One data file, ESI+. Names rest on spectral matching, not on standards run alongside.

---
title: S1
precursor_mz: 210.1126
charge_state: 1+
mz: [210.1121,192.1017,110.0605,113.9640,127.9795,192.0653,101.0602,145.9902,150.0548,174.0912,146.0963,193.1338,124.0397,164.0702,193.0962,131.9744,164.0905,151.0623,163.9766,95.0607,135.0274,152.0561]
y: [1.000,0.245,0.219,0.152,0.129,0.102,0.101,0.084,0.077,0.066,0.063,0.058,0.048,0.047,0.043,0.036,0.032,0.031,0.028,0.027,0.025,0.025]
label: ["precursor","C11H14NO2+","C6H8NO+",null,null,null,"C5H9O2+",null,"C8H8NO2+","C11H12NO+","C10H12N+",null,"C6H6NO2+","C9H10NO2+",null,null,null,"C8H9NO2+•",null,null,null,null]
Annotation: Ion C11H16NO3+, likely [M+H]+ of C11H15NO3; structure open. Confidence 0.91. RT 0.3 min.
Structure candidates for C11H15NO3 [M+H]+, most likely first: 5-(4-hydroxyanilino)pentanoic acid, O=C(O)CCCCNc1ccc(O)cc1 (in silico) (0.08); 5-hydroxy-N-(2-hydroxyphenyl)pentanamide, O=C(CCCCO)Nc1ccccc1O (0.05); none of these (0.87)

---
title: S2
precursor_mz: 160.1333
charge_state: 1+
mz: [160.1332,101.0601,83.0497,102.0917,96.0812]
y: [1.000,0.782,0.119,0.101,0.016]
label: ["precursor","C5H9O2+","C5H7O+","C5H12NO+",null]
Annotation: The ion is C8H18NO2+. Confidence 0.99. RT 0.3 min.

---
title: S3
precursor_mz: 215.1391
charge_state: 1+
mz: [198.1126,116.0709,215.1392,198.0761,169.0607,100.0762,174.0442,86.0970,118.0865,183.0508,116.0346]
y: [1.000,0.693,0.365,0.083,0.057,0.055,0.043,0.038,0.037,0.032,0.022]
label: ["C10H16NO3+","C5H10NO2+","precursor",null,null,"C5H10NO+",null,null,null,null,null]
Annotation: Ion C10H19N2O3+, likely [M+H]+ of C10H18N2O3; structure open. Likely class: Carboxylic acids and derivatives. Confidence 0.95. RT 0.3 min.

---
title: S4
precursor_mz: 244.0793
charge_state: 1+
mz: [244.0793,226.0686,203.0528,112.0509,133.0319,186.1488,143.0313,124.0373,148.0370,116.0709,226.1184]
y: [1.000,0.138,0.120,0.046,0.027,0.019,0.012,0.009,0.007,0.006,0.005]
label: ["precursor","C8H13NNaO5+","C6H12NaO6+",null,null,null,"C4H8NaO4+","C4H7NNaO2+",null,"C5H10NO2+",null]
Annotation: Ion C8H15NNaO6+, likely [M+Na]+ of C8H15NO6; structure open. Likely class: Organooxygen compounds. Confidence 0.95. RT 0.3 min.
Structure candidates for C8H15NO6 [M+Na]+, most likely first: N-Acetyl-D-Mannosamine, CC(=O)NC(C=O)C(O)C(O)C(O)CO (0.23); N-acetylglucosamine, CC(=O)NC1C(O)OC(CO)C(O)C1O (0.05); none of these (0.72)

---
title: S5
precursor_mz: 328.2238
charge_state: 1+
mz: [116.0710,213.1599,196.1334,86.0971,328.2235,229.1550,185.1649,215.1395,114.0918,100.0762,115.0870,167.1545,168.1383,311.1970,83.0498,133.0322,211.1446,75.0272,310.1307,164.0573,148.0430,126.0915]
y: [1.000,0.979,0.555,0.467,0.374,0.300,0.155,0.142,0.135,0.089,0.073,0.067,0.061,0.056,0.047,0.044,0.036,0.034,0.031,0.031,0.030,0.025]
label: ["C5H10NO2+","C11H21N2O2+","C11H18NO2+","C5H12N+","precursor","C11H21N2O3+","C10H21N2O+","C10H19N2O3+","C6H12NO+","C5H10NO+","C5H11N2O+","C10H19N2+","C10H18NO+","C16H27N2O4+","C5H7O+",null,null,null,null,null,null,null]
Annotation: Ion C16H30N3O4+, likely [M+H]+ of C16H29N3O4; structure open. Likely class: Carboxylic acids and derivatives. Confidence 0.96. RT 0.4 min.
Structure candidates for C16H29N3O4 [M+H]+, most likely first: Val-Leu-Pro, CC(C)CC(NC(=O)C(N)C(C)C)C(=O)N1CCCC1C(=O)O (0.15); Val-Ile-Pro, CCC(C)C(NC(=O)C(N)C(C)C)C(=O)N1CCCC1C(=O)O (0.10); Ile-Val-Pro, CCC(C)C(N)C(=O)NC(C(=O)N1CCCC1C(=O)O)C(C)C (0.05); Leu-Val-Pro, CC(C)CC(N)C(=O)NC(C(=O)N1CCCC1C(=O)O)C(C)C (0.05); none of these (0.65)

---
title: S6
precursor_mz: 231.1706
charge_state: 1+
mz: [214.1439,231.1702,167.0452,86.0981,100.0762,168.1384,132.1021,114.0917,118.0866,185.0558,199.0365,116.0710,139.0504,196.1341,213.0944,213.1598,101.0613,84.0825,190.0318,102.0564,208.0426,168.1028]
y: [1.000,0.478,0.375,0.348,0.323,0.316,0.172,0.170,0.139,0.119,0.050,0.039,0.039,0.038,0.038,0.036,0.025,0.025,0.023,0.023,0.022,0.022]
label: ["C11H20NO3+","precursor",null,null,"C5H10NO+","C10H18NO+","C6H14NO2+","C6H12NO+","C5H12NO2+",null,null,null,null,null,null,null,null,null,null,null,null,null]
Annotation: Ion C11H23N2O3+, likely [M+H]+ of C11H22N2O3; structure open. Likely class: Carboxylic acids and derivatives. Confidence 0.97. RT 0.4 min.
Structure candidates for C11H22N2O3 [M+H]+, most likely first: 2-(5-aminopentanoylamino)-4-methylpentanoic acid, CC(C)CC(NC(=O)CCCCN)C(=O)O (0.39); none of these (0.61)

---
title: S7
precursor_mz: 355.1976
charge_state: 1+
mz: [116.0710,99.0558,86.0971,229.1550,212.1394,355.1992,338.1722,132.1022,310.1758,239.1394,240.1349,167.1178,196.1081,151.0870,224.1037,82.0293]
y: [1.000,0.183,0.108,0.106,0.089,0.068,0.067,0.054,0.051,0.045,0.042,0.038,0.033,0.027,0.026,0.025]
label: ["C5H10NO2+","C4H7N2O+","C5H12N+","C11H21N2O3+","C10H18N3O2+","precursor","C16H24N3O5+","C6H14NO2+",null,"C12H19N2O3+","C11H18N3O3+",null,null,null,null,null]
Annotation: Tentative composition C16H27N4O5+. Confidence 0.65. RT 0.4 min.

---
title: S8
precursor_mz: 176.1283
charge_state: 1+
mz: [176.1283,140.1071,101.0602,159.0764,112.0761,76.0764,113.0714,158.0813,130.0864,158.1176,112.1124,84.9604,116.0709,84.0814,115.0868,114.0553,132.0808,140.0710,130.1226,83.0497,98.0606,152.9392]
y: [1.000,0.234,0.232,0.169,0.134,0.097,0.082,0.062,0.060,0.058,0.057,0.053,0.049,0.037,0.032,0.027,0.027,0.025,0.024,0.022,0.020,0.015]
label: ["precursor","C8H14NO+","C5H9O2+",null,"C6H10NO+","C3H10NO+",null,null,"C6H12NO2+","C8H16NO2+","C7H14N+",null,"C5H10NO2+","C5H10N+",null,"C5H8NO2+",null,null,"C7H16NO+","C5H7O+","C5H8NO+",null]
Annotation: Ion C8H18NO3+, likely [M+H]+ of C8H17NO3; structure open. Confidence 0.96. RT 0.4 min.
Structure candidates for C8H17NO3 [M+H]+, most likely first: 5-(3-hydroxypropylamino)pentanoic acid, O=C(O)CCCCNCCCO (0.15); none of these (0.85)

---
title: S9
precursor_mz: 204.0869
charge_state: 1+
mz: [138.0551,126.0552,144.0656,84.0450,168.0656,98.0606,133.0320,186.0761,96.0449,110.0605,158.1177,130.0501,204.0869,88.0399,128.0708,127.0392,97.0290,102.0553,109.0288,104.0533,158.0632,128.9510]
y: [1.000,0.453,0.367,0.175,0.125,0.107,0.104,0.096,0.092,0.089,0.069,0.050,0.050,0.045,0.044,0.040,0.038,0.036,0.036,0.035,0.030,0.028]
label: ["C7H8NO2+","C6H8NO2+","C6H10NO3+","C4H6NO+","C8H10NO3+","C5H8NO+",null,"C8H12NO4+","C5H6NO+",null,null,null,"precursor",null,null,"C6H7O3+","C5H5O2+",null,"C6H5O2+",null,null,null]
Annotation: C8H15NO6, seen as [M+H-H2O]+. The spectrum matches N-acetylglucosamine, C1(O)C(CO)OC(O)C(NC(C)=O)C1O (MSI level 2). Could also be N-Acetyl-D-Mannosamine (CC(=O)NC(C=O)C(O)C(O)C(O)CO). Class: Organooxygen compounds. RT 0.4 min.

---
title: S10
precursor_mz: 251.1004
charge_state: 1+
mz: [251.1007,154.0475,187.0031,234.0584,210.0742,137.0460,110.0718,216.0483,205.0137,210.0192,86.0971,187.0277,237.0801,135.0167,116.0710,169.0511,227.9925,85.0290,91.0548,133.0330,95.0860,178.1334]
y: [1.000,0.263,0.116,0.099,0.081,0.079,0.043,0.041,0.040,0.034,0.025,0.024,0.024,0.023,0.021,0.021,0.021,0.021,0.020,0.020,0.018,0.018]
label: ["precursor","C5H9NNaO3+",null,null,"C8H13NNaO4+",null,null,null,null,null,"C5H12N+",null,null,"C4H4N2NaO2+","C5H10NO2+",null,null,"C4H5O2+","C7H7+",null,"C7H11+",null]
Annotation: Ion C10H16N2NaO4+, likely [M+Na]+ of C10H16N2O4; structure open. Likely class: Carboxylic acids and derivatives. This ion alone may not settle the call. Confidence 0.91. RT 0.4 min.

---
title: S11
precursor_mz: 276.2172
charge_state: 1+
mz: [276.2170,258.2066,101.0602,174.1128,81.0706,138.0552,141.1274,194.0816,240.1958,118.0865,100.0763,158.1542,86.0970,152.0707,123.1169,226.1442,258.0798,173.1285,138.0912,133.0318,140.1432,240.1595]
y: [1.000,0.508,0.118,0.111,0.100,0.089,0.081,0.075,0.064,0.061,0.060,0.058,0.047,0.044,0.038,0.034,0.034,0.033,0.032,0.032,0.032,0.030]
label: ["precursor","C14H28NO3+","C5H9O2+","C8H16NO3+","C6H9+",null,"C9H17O+",null,"C14H26NO2+","C5H12NO2+","C5H10NO+","C9H20NO+","C5H12N+",null,"C9H15+",null,null,null,"C8H12NO+",null,"C9H18N+",null]
Annotation: Ion C14H30NO4+, likely [M+H]+ of C14H29NO4; structure open. Confidence 0.80. RT 0.4 min.

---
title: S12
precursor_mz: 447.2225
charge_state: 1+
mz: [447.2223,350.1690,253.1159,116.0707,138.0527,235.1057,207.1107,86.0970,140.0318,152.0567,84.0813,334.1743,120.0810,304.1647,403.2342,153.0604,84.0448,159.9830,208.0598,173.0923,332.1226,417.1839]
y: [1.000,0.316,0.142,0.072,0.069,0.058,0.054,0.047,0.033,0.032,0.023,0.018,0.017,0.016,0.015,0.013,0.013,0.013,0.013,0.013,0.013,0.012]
label: ["precursor","C15H25N3NaO5+",null,"C5H10NO2+","C5H9NNaO2+","C10H16N2NaO3+","C9H16N2NaO2+","C5H12N+","C4H7NNaO3+","C4H10NO5+","C5H10N+","C15H25N3NaO4+","C8H10N+","C14H23N3NaO3+",null,null,"C4H6NO+",null,null,"C7H13N2O3+",null,null]
Annotation: Ion C20H32N4NaO6+, likely [M+Na]+ of C20H32N4O6; structure open. Likely class: Polypeptides. Confidence 0.94. RT 0.4 min.

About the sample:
Source: Mus musculus
Acquired on: Q Exactive
Sample metadata: method: C18 reverse phase, ESI positive, Q Exactive, microflow; health: healthy; treatment: iron-supplemented diet (0.6% Fe); extract: methanol-water (4:1); time: day 33; material: feces
Study: 09182020 Mouse diet study microflow
